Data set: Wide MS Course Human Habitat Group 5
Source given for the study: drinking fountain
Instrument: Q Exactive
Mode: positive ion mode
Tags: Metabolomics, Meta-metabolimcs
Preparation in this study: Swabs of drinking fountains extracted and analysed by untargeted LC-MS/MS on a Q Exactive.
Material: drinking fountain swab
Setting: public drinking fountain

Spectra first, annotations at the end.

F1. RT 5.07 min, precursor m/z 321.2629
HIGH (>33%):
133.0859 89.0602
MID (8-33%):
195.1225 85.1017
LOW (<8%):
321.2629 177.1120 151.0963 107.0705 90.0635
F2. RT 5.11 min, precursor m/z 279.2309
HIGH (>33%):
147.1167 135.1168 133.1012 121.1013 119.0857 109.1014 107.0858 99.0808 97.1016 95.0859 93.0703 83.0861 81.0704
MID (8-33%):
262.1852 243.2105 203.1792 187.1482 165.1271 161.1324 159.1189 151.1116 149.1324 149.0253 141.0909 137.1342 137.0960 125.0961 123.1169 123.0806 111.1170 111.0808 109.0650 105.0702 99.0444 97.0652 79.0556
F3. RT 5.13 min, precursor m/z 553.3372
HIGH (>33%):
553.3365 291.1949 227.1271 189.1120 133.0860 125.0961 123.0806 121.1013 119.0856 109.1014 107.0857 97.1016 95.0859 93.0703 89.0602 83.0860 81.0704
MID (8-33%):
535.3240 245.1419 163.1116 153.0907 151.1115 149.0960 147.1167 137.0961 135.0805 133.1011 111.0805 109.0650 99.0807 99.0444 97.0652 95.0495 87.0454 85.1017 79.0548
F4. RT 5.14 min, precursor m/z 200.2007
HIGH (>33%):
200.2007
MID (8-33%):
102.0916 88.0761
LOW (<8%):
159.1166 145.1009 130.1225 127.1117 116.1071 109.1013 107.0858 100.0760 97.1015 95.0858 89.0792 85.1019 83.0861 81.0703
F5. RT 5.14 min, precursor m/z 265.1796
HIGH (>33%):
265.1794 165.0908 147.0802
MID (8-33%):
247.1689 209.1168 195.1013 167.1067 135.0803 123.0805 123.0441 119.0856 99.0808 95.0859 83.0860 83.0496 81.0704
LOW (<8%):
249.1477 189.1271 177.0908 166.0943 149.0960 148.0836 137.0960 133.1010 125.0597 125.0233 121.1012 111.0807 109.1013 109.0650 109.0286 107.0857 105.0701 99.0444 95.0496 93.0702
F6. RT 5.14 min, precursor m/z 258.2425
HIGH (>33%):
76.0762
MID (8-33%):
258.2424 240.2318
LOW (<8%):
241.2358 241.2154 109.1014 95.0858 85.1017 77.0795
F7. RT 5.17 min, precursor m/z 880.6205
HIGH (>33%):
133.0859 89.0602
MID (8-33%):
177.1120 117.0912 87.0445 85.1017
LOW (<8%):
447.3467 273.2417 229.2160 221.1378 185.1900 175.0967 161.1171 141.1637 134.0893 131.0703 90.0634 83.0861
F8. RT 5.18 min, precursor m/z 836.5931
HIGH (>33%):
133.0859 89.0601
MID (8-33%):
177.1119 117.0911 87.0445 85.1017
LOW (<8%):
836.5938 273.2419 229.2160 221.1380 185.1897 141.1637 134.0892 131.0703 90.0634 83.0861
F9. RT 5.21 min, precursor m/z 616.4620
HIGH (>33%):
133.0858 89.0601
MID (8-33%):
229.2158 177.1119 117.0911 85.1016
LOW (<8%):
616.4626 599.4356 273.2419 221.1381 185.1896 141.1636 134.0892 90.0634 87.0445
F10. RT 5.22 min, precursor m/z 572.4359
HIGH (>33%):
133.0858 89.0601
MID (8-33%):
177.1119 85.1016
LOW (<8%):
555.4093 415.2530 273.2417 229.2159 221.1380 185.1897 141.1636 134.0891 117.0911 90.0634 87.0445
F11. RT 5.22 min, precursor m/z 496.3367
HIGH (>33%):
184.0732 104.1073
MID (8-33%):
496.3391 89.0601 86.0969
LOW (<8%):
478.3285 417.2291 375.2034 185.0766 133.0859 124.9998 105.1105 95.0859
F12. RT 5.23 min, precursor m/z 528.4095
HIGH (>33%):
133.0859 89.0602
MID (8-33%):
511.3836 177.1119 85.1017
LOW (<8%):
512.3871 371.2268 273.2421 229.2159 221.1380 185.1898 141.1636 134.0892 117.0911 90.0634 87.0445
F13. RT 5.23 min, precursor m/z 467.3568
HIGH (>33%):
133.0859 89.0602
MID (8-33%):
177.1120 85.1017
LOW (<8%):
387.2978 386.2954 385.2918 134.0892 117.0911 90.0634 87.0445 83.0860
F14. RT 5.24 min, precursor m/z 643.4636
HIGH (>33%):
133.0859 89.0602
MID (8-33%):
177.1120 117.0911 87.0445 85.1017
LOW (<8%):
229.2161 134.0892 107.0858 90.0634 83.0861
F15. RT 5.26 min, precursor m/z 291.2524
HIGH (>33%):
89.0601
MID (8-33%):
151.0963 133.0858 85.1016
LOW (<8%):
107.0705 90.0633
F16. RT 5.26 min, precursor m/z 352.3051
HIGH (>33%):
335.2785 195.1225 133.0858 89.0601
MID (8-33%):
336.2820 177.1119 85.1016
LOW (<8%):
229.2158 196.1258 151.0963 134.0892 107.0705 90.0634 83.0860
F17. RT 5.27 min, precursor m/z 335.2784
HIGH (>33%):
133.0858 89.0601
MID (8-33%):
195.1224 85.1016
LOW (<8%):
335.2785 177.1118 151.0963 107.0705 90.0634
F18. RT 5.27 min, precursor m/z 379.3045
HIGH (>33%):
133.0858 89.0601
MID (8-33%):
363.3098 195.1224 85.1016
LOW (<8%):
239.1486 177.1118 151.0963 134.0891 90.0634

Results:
F1 (321.2629): Likely formula C17H36O5 ([M+H]+, ion C17H37O5+). Class: Organooxygen compounds.
Fragment ions: 321.2629 = precursor | 195.1225 = C8H19O5+ (C9H18 lost) | 151.0963 = C6H15O4+ (C11H22O lost) | 107.0705 = C4H11O3+ | 85.1017 = C6H13+
Candidates for C17H36O5 [M+H]+, with the chance of each: 2-[2-[2-(2-nonoxyethoxy)ethoxy]ethoxy]ethanol, CCCCCCCCCOCCOCCOCCOCCO: 0.49 | 2-[2-[2-[2-(7-methyloctoxy)ethoxy]ethoxy]ethoxy]ethanol, CC(C)CCCCCCOCCOCCOCCOCCO: 0.04 | 2-[2-[2-[2-(2-methyloctoxy)ethoxy]ethoxy]ethoxy]ethanol, CCCCCCC(C)COCCOCCOCCOCCO: 0.04 | 2-[2-[2-[2-(3-methyloctoxy)ethoxy]ethoxy]ethoxy]ethanol, CCCCCC(C)CCOCCOCCOCCOCCO: 0.04 | 2-[2-[2-[2-(6-methyloctoxy)ethoxy]ethoxy]ethoxy]ethanol, CCC(C)CCCCCOCCOCCOCCOCCO: 0.03 | something else: 0.36
F2 (279.2309): Composition C18H31O2+; not identified further.
Fragment ions: 243.2105 = C18H27+ (2 H2O lost) | 203.1792 = C15H23+ (C3H8O2 lost) | 165.1271 = C11H17O+ (C7H14O lost) | 161.1324 = C12H17+ (C6H14O2 lost) | 151.1116 = C10H15O+ (C8H16O lost) | 149.1324 = C11H17+ (C7H14O2 lost) | 147.1167 = C11H15+ (C7H16O2 lost) | 141.0909 = C8H13O2+ (C10H18 lost) | 137.0960 = C9H13O+ (C9H18O lost) | 135.1168 = C10H15+ (C8H16O2 lost) | 133.1012 = C10H13+ (C8H18O2 lost) | 125.0961 = C8H13O+ (C10H18O lost) | 123.1169 = C9H15+ (C9H16O2 lost) | 121.1013 = C9H13+ (C9H18O2 lost) | 119.0857 = C9H11+ (C9H20O2 lost) | 111.1170 = C8H15+ (C10H16O2 lost) | 111.0808 = C7H11O+ (C11H20O lost) | 109.1014 = C8H13+ (C10H18O2 lost) | 109.0650 = C7H9O+ (C11H22O lost) | 107.0858 = C8H11+ (C10H20O2 lost) | 105.0702 = C8H9+ (C10H22O2 lost) | 99.0808 = C6H11O+ (C12H20O lost) | 99.0444 = C5H7O2+ (C13H24 lost) | 97.1016 = C7H13+ (C11H18O2 lost) | 97.0652 = C6H9O+ (C12H22O lost) | 95.0859 = C7H11+ (C11H20O2 lost) | 93.0703 = C7H9+ (C11H22O2 lost) | 83.0861 = C6H11+ (C12H20O2 lost) | 81.0704 = C6H9+ (C12H22O2 lost)
F3 (553.3372): Tentative composition C30H49O9+.
Fragment ions: 553.3365 = precursor | 291.1949 = C18H27O3+ | 227.1271 = C12H19O4+ | 189.1120 = C9H17O4+ | 163.1116 = C11H15O+ | 153.0907 = C9H13O2+ | 151.1115 = C10H15O+ | 149.0960 = C10H13O+ | 147.1167 = C11H15+ | 137.0961 = C9H13O+ | 135.0805 = C9H11O+ | 133.1011 = C10H13+ | 133.0860 = C6H13O3+ | 125.0961 = C8H13O+ | 121.1013 = C9H13+ | 119.0856 = C9H11+ | 111.0805 = C7H11O+ | 109.1014 = C8H13+ | 109.0650 = C7H9O+ | 107.0857 = C8H11+ | 99.0807 = C6H11O+ | 99.0444 = C5H7O2+ | 97.1016 = C7H13+ | 97.0652 = C6H9O+ | 95.0859 = C7H11+ | 95.0495 = C6H7O+ | 93.0703 = C7H9+ | 89.0602 = C4H9O2+ | 85.1017 = C6H13+ | 83.0860 = C6H11+ | 81.0704 = C6H9+ | 79.0548 = C6H7+
F4 (200.2007): Likely formula C12H25NO ([M+H]+, ion C12H26NO+).
Fragment ions: 200.2007 = precursor | 130.1225 = C7H16NO+ (C5H10 lost) | 127.1117 = C8H15O+ (C4H11N lost) | 116.1071 = C6H14NO+ (C6H12 lost) | 109.1013 = C8H13+ (C4H13NO lost) | 102.0916 = C5H12NO+ (C7H14 lost) | 100.0760 = C5H10NO+ (C7H16 lost) | 97.1015 = C7H13+ (C5H13NO lost) | 95.0858 = C7H11+ (C5H15NO lost) | 88.0761 = C4H10NO+ (C8H16 lost) | 83.0861 = C6H11+ (C6H15NO lost) | 81.0703 = C6H9+ (C6H17NO lost)
Candidates for C12H25NO [M+H]+, with the chance of each: N,N-Dimethyldecanamide, CCCCCCCCCC(=O)N(C)C: 0.30 | Dodecanamide, CCCCCCCCCCCC(N)=O: 0.10 | something else: 0.60
F5 (265.1796): Composition C16H25O3+; not identified further.
Fragment ions: 265.1794 = precursor | 249.1477 = C15H21O3+ (CH4 lost) | 247.1689 = C16H23O2+ (H2O lost) | 209.1168 = C12H17O3+ (C4H8 lost) | 195.1013 = C11H15O3+ (C5H10 lost) | 189.1271 = C13H17O+ (C3H8O2 lost) | 177.0908 = C11H13O2+ (C5H12O lost) | 167.1067 = C10H15O2+ (C6H10O lost) | 165.0908 = C10H13O2+ (C6H12O lost) | 149.0960 = C10H13O+ (C6H12O2 lost) | 147.0802 = C10H11O+ (C6H14O2 lost) | 137.0960 = C9H13O+ (C7H12O2 lost) | 135.0803 = C9H11O+ (C7H14O2 lost) | 133.1010 = C10H13+ (C6H12O3 lost) | 125.0597 = C7H9O2+ (C9H16O lost) | 125.0233 = C6H5O3+ (C10H20 lost) | 123.0441 = C7H7O2+ (C9H18O lost) | 121.1012 = C9H13+ (C7H12O3 lost) | 119.0856 = C9H11+ (C7H14O3 lost) | 111.0807 = C7H11O+ (C9H14O2 lost) | 109.1013 = C8H13+ (C8H12O3 lost) | 109.0650 = C7H9O+ (C9H16O2 lost) | 109.0286 = C6H5O2+ (C10H20O lost) | 107.0857 = C8H11+ (C8H14O3 lost) | 105.0701 = C8H9+ (C8H16O3 lost) | 99.0808 = C6H11O+ (C10H14O2 lost) | 99.0444 = C5H7O2+ (C11H18O lost) | 95.0859 = C7H11+ (C9H14O3 lost) | 95.0496 = C6H7O+ (C10H18O2 lost) | 93.0702 = C7H9+ (C9H16O3 lost) | 83.0860 = C6H11+ (C10H14O3 lost) | 83.0496 = C5H7O+ (C11H18O2 lost) | 81.0704 = C6H9+ (C10H16O3 lost)
F6 (258.2425): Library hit: Lauric isopropanolamide; C15H31NO2; [M+H]+; CCCCCCCCCCCC(=O)NCC(C)O. Branching and double-bond position are not determined by this spectrum.
Fragment ions: 258.2424 = precursor | 241.2154 = C15H29O2+ (NH3 lost) | 240.2318 = C15H30NO+ (H2O lost) | 109.1014 = C8H13+ (C7H19NO2 lost) | 95.0858 = C7H11+ (C8H21NO2 lost) | 85.1017 = C6H13+ (C9H19NO2 lost) | 76.0762 = C3H10NO+ (C12H22O lost)
F7 (880.6205): Likely formula C42H86O17 ([M+NH4]+, ion C42H90NO17+). Class: Organooxygen compounds.
Fragment ions: 229.2160 = C14H29O2+ | 177.1120 = C8H17O4+ | 133.0859 = C6H13O3+ | 131.0703 = C6H11O3+ | 117.0912 = C6H13O2+ | 89.0602 = C4H9O2+ | 87.0445 = C4H7O2+ | 85.1017 = C6H13+
Candidates for C42H86O17 [M+NH4]+, with the chance of each: CCCCCCCCCCOCCOCCOCCOCCOCCOCCOCCOCCOCCOCCOCCOCCOCCOCCOCCOCCO: 0.30 | something else: 0.70
F8 (836.5931): Likely formula C40H82O16 ([M+NH4]+, ion C40H86NO16+). Class: Organooxygen compounds.
Fragment ions: 836.5938 = precursor | 273.2419 = C16H33O3+ | 229.2160 = C14H29O2+ | 177.1119 = C8H17O4+ | 133.0859 = C6H13O3+ | 131.0703 = C6H11O3+ | 117.0911 = C6H13O2+ | 89.0601 = C4H9O2+ | 87.0445 = C4H7O2+ | 85.1017 = C6H13+
Candidates for C40H82O16 [M+NH4]+, with the chance of each: CCCCCCCCCCOCCOCCOCCOCCOCCOCCOCCOCCOCCOCCOCCOCCOCCOCCOCCO: 0.43 | something else: 0.57
F9 (616.4620): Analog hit: Polidocanol | CCCCCCCCCCCCOCCOCCOCCOCCOCCOCCOCCOCCOCCO | [M+NH4]+ | delta +15.9949 | +O. Formula C30H62O11, [M+NH4]+. Probably an extra oxygen (hydroxylated or oxidized form); the site is not known. The formula is firmer than the structure.
Fragment ions: 616.4626 = precursor | 599.4356 = C30H63O11+ (NH3 lost) | 273.2419 = C16H33O3+ | 229.2158 = C14H29O2+ | 221.1381 = C10H21O5+ | 185.1896 = C12H25O+ | 177.1119 = C8H17O4+ | 133.0858 = C6H13O3+ | 117.0911 = C6H13O2+ | 89.0601 = C4H9O2+ | 87.0445 = C4H7O2+ | 85.1016 = C6H13+
F10 (572.4359): Level 3: related to the [M+NH4]+ ion of Polidocanol, CCCCCCCCCCCCOCCOCCOCCOCCOCCOCCOCCOCCOCCO, with -C2H4 (-28.0313 Da). That gives C28H58O10 ([M+NH4]+). Reads as C2H4 fewer (chain two carbons shorter). The link is tentative.
Fragment ions: 555.4093 = C28H59O10+ (NH3 lost) | 415.2530 = C18H39O10+ (C10H23N lost) | 273.2417 = C16H33O3+ | 229.2159 = C14H29O2+ | 221.1380 = C10H21O5+ | 185.1897 = C12H25O+ | 177.1119 = C8H17O4+ | 141.1636 = C10H21+ | 133.0858 = C6H13O3+ | 117.0911 = C6H13O2+ | 89.0601 = C4H9O2+ | 87.0445 = C4H7O2+ | 85.1016 = C6H13+
F11 (496.3367): Lipid: LPC 16:0 (C24H50NO7P, [M+H]+).
Fragment ions: 496.3391 = precursor | 478.3285 = C24H49NO6P+ (H2O lost) | 184.0732 = C5H15NO4P+ | 124.9998 = C2H6O4P+ | 104.1073 = C5H14NO+ | 86.0969 = C5H12N+
F12 (528.4095): Likely formula C26H54O9 ([M+NH4]+, ion C26H58NO9+). Class: Organooxygen compounds.
Fragment ions: 511.3836 = C26H55O9+ (NH3 lost) | 371.2268 = C16H35O9+ (C10H23N lost) | 273.2421 = C16H33O3+ | 229.2159 = C14H29O2+ | 177.1119 = C8H17O4+ | 133.0859 = C6H13O3+ | 117.0911 = C6H13O2+ | 89.0602 = C4H9O2+ | 87.0445 = C4H7O2+ | 85.1017 = C6H13+
Candidates for C26H54O9 [M+NH4]+, with the chance of each: CCCCCCCCCCOCCOCCOCCOCCOCCOCCOCCOCCO: 0.47 | CC(C)CCCCCCCOCCOCCOCCOCCOCCOCCOCCOCCO: 0.08 | CCCCCC(CCC)COCCOCCOCCOCCOCCOCCOCCOCCO: 0.04 | something else: 0.41
F13 (467.3568): Likely formula C24H50O8 ([M+H]+, ion C24H51O8+). Class: Organooxygen compounds.
Fragment ions: 177.1120 = C8H17O4+ | 133.0859 = C6H13O3+ | 89.0602 = C4H9O2+ | 85.1017 = C6H13+
Candidates for C24H50O8 [M+H]+, with the chance of each: CCCCCCCCCCOCCOCCOCCOCCOCCOCCOCCO: 0.47 | something else: 0.53
F14 (643.4636): Composition C32H67O12+; not identified further.
Fragment ions: 177.1120 = C8H17O4+ | 133.0859 = C6H13O3+ | 117.0911 = C6H13O2+ | 89.0602 = C4H9O2+ | 87.0445 = C4H7O2+ | 85.1017 = C6H13+
F15 (291.2524): Likely formula C16H34O4 ([M+H]+, ion C16H35O4+). Class: Organooxygen compounds.
Fragment ions: 151.0963 = C6H15O4+ (C10H20 lost) | 107.0705 = C4H11O3+ (C12H24O lost) | 85.1016 = C6H13+
Candidates for C16H34O4 [M+H]+, with the chance of each: 2-[2-(2-decoxyethoxy)ethoxy]ethanol, CCCCCCCCCCOCCOCCOCCO: 0.30 | 2-[2-[2-(8-methylnonoxy)ethoxy]ethoxy]ethanol, CC(C)CCCCCCCOCCOCCOCCO: 0.16 | 2-[2-[2-(7-methylnonoxy)ethoxy]ethoxy]ethanol, CCC(C)CCCCCCOCCOCCOCCO: 0.06 | 2-[2-[2-(3-methylnonoxy)ethoxy]ethoxy]ethanol, CCCCCCC(C)CCOCCOCCOCCO: 0.06 | something else: 0.42
F16 (352.3051): Likely formula C18H38O5 ([M+NH4]+, ion C18H42NO5+). Class: Organooxygen compounds.
Fragment ions: 335.2785 = C18H39O5+ (NH3 lost) | 195.1225 = C8H19O5+ (C10H23N lost) | 151.0963 = C6H15O4+ | 107.0705 = C4H11O3+ | 85.1016 = C6H13+
Candidates for C18H38O5 [M+NH4]+, with the chance of each: 2-[2-[2-(2-decoxyethoxy)ethoxy]ethoxy]ethanol, CCCCCCCCCCOCCOCCOCCOCCO: 0.37 | 2-[2-[2-[2-(8-methylnonoxy)ethoxy]ethoxy]ethoxy]ethanol, CC(C)CCCCCCCOCCOCCOCCOCCO: 0.05 | something else: 0.58
F17 (335.2784): Composition C18H39O5+; not identified further.
Fragment ions: 335.2785 = precursor | 195.1224 = C8H19O5+ (C10H20 lost) | 151.0963 = C6H15O4+ (C12H24O lost) | 107.0705 = C4H11O3+ | 85.1016 = C6H13+
F18 (379.3045): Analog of Laureth-5 (CCCCCCCCCCCCOCCOCCOCCOCCOCCO); mass difference -28.0313, -C2H4. Formula C20H42O6, [M+H]+. Likely change: C2H4 fewer (chain two carbons shorter). The formula is firmer than the structure.
Fragment ions: 239.1486 = C10H23O6+ (C10H20 lost) | 195.1224 = C8H19O5+ (C12H24O lost) | 177.1118 = C8H17O4+ | 151.0963 = C6H15O4+ | 133.0858 = C6H13O3+ | 89.0601 = C4H9O2+ | 85.1016 = C6H13+
